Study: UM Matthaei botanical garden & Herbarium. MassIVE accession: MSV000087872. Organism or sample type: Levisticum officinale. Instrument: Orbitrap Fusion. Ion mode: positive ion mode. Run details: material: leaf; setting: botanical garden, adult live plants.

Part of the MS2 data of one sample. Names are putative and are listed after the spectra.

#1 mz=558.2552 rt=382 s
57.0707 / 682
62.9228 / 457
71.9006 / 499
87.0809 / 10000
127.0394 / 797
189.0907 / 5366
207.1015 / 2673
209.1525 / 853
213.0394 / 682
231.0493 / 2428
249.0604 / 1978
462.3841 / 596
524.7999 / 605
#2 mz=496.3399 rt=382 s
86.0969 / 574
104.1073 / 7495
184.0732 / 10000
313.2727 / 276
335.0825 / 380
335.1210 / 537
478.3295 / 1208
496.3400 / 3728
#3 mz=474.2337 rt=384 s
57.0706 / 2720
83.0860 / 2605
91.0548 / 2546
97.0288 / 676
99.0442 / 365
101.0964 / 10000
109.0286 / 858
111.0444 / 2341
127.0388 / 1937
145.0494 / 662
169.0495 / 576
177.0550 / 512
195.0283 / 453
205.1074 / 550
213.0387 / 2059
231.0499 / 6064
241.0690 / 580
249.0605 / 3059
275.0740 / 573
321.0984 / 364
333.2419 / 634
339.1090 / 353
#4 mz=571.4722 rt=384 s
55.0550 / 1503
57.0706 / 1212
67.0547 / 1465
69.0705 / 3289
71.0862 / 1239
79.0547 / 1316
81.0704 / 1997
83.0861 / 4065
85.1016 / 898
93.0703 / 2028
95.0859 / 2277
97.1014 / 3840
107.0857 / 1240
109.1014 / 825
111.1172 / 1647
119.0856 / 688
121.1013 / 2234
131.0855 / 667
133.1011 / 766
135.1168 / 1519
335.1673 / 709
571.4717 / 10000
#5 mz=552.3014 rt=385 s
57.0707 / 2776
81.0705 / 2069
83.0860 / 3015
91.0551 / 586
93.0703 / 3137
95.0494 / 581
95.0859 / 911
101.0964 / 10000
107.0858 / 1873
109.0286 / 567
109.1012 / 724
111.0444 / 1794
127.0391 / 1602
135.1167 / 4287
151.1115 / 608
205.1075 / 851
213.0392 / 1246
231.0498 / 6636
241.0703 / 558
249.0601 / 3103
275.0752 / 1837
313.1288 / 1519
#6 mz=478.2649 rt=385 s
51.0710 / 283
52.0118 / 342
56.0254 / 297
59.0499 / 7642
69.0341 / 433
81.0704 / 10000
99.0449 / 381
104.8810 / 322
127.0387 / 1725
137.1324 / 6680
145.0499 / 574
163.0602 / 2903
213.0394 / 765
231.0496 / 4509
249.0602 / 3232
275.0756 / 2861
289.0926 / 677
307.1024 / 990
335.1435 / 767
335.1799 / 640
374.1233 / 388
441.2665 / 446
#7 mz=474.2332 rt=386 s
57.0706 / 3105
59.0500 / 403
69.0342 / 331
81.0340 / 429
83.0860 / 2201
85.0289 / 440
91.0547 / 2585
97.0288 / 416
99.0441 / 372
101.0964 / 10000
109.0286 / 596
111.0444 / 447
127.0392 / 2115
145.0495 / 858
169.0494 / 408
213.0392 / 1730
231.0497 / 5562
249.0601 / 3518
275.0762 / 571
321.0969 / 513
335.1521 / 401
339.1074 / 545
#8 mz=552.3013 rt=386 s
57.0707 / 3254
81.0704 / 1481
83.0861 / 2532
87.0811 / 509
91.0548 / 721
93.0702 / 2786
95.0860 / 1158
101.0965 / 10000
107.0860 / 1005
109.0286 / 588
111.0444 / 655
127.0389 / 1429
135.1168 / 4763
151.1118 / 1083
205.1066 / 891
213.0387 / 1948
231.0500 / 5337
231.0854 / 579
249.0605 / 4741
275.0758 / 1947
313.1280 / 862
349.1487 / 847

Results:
1 (558.2552): Ion C26H40NO12+, likely [M+NH4]+ of C26H36O12; structure open.
2 (496.3399): Level 3: LPC 16:0 | C24H50NO7P | [M+H]+. The spectrum gives chain length, not branching or attachment site.
3 (474.2337): Fragments: 249.0605 C9H13O8+, 231.0499 C9H11O7+, 101.0964 C6H13O+. Ion C22H36NO10+, likely [M+NH4]+ of C22H32O10; structure open.
4 (571.4722): Composition C37H63O4+; not identified further. Class: Glycerolipids.
5 (552.3014): Peaks explained: 249.0601 C9H13O8+, 231.0498 C9H11O7+, 135.1167 C10H15+, 101.0964 C6H13O+, 93.0703 C7H9+, 83.0860 C6H11+. Ion C25H46NO12+, likely [M+NH4]+ of C25H42O12; structure open.
6 (478.2649): Ion C22H40NO10+, likely [M+NH4]+ of C22H36O10; structure open.
7 (474.2332): Ion C22H36NO10+, likely [M+NH4]+ of C22H32O10; structure open.
8 (552.3013): Ion C25H46NO12+, likely [M+NH4]+ of C25H42O12; structure open.
